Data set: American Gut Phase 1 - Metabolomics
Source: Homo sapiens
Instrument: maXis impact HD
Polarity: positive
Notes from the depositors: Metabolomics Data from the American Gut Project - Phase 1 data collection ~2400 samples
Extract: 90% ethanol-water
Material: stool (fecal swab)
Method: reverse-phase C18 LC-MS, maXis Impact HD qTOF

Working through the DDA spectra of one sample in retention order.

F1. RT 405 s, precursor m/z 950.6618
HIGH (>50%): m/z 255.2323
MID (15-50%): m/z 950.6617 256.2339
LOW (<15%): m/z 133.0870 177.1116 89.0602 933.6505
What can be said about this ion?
Not annotated.

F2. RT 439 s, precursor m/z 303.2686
HIGH (>50%): m/z 303.2687 [C21H35O+ (precursor)] 81.0337 [C5H5O+]
MID (15-50%): m/z 121.1008 [C9H13+] 83.0864 105.0698 [C8H9+] 79.0533 [C6H7+] 137.0956 [C9H13O+] 131.0861 [C10H11+] 133.1019 95.0496 [C6H7O+] 93.0672 285.2586 [C21H33+ (loss of H2O)] 109.1009 [C8H13+] 81.0700 [C6H9+] 95.0844 [C7H11+] 121.0631 107.0837 151.1502 135.1178 119.0859 [C9H11+] 117.0693 [C9H9+] 145.0986 123.1196 111.1175 [C8H15+] 207.1728 [C14H23O+ (loss of C7H12)] 97.1007 [C7H13+] 187.1468 [C14H19+]
LOW (<15%): m/z 123.0819
What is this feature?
Composition C21H35O+; not identified further.
Structure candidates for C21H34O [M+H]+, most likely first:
- 2-[(8Z,11Z)-heptadeca-8,11-dienyl]furan, CCCCCC=CCC=CCCCCCCCc1ccco1 11%
- none of these 89%

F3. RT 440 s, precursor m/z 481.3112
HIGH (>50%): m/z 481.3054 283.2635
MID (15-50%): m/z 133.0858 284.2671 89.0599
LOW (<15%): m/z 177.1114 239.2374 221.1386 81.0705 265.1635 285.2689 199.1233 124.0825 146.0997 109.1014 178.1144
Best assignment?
Not annotated.

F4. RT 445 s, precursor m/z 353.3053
HIGH (>50%): m/z 335.2935 [C22H39O2+ (loss of H2O)]
MID (15-50%): m/z 331.3056 95.0828 109.1014 [C8H13+] 81.0688 [C6H9+] 277.2536 [C19H33O+ (loss of C3H8O2)] 349.3135
LOW (<15%): m/z 235.2290 105.0698 [C8H9+] 123.1175 [C9H15+] 137.0231 235.2558 87.0426 161.1402 163.1137 131.0919 194.1584 113.0581 98.0576 224.1998 165.1261 [C11H17O+] 169.1598 308.9023 313.2702 83.0891 125.0597 [C7H9O2+] 333.3001 80.0605
Identity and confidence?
Composition C22H41O3+; not identified further.

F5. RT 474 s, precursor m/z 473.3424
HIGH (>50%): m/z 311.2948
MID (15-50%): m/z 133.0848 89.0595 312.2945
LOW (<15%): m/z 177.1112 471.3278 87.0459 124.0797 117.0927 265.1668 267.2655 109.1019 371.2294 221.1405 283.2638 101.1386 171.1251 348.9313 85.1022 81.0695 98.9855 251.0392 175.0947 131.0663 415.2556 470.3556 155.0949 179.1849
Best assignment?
Unknown.

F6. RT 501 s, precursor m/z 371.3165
HIGH (>50%): m/z 129.0549 [C6H9O3+] 147.0648 [C6H11O4+]
MID (15-50%): m/z 101.0598 [C5H9O2+] 111.0430 [C6H7O2+]
LOW (<15%): m/z 241.1779 [C14H25O3+] 148.0728 259.1890 [C14H27O4+] 112.0485 91.0582 368.9423 147.0173 369.3297 268.2549 113.1320 355.0786 335.0124 342.1906 251.0701 201.1557 253.1705 267.9428 286.0113
Best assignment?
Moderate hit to Di(2-ethylhexyl) adipate, C(CCC)C(CC)COC(=O)CCCCC(=O)OCC(CC)CCCC; C22H42O4 as [M+H]+. The formula is firmer than the structure. Class: Fatty Acyls.

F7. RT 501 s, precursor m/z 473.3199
HIGH (>50%): m/z 361.1924 [C21H30O3P+] 473.3194 [C29H46O3P+ (precursor)] 417.2559 [C25H38O3P+ (loss of C4H8)] 249.0696
MID (15-50%): m/z 305.1298 [C17H22O3P+] 362.1944
LOW (<15%): m/z 306.1323 471.3288 418.2622 250.0719 173.0356 [C7H10O3P+] 98.9840 171.0057 228.2086 369.3110 251.0732 295.1896 299.2639 411.3463 249.2691 369.2647 147.1140 470.3606 471.3740 109.0995 155.0248 147.0979 172.0197
Best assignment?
C29H46O3P+; most likely C29H45O3P as [M+H]+. No structure assigned. Class: Benzene and substituted derivatives.
Structure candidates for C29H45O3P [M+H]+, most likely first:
- CC(C)(C)c1ccc(OP(C)(=O)Oc2ccc(C(C)(C)C)cc2C(C)(C)C)c(C(C)(C)C)c1 25%
- bis(2,4-ditert-butylphenyl) methyl phosphite, COP(Oc1ccc(C(C)(C)C)cc1C(C)(C)C)Oc1ccc(C(C)(C)C)cc1C(C)(C)C 14%
- Cc1cc(C(C)(C)C)c(OP(O)Oc2ccc(C(C)(C)C)cc2C(C)(C)C)c(C(C)(C)C)c1 11%
- none of these 50%

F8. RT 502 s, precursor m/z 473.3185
HIGH (>50%): m/z 361.1929 [C21H30O3P+] 473.3191 [C29H46O3P+ (precursor)] 305.1286 [C17H22O3P+] 249.0673 [C13H14O3P+]
MID (15-50%): m/z 417.2580 362.1980 418.2564
LOW (<15%): m/z 471.3289 147.1171 [C11H15+] 250.0701 98.9845 306.1307 419.2625 173.0303 361.1521 85.0688 296.0817 165.0733 411.3524 363.1944 221.1336 416.8514 139.1553
What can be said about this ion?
C29H46O3P+; most likely C29H45O3P as [M+H]+. No structure assigned. Class: Benzene and substituted derivatives.
Structure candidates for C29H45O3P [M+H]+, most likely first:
- CC(C)(C)c1ccc(OP(C)(=O)Oc2ccc(C(C)(C)C)cc2C(C)(C)C)c(C(C)(C)C)c1 25%
- bis(2,4-ditert-butylphenyl) methyl phosphite, COP(Oc1ccc(C(C)(C)C)cc1C(C)(C)C)Oc1ccc(C(C)(C)C)cc1C(C)(C)C 14%
- Cc1cc(C(C)(C)C)c(OP(O)Oc2ccc(C(C)(C)C)cc2C(C)(C)C)c(C(C)(C)C)c1 11%
- none of these 50%
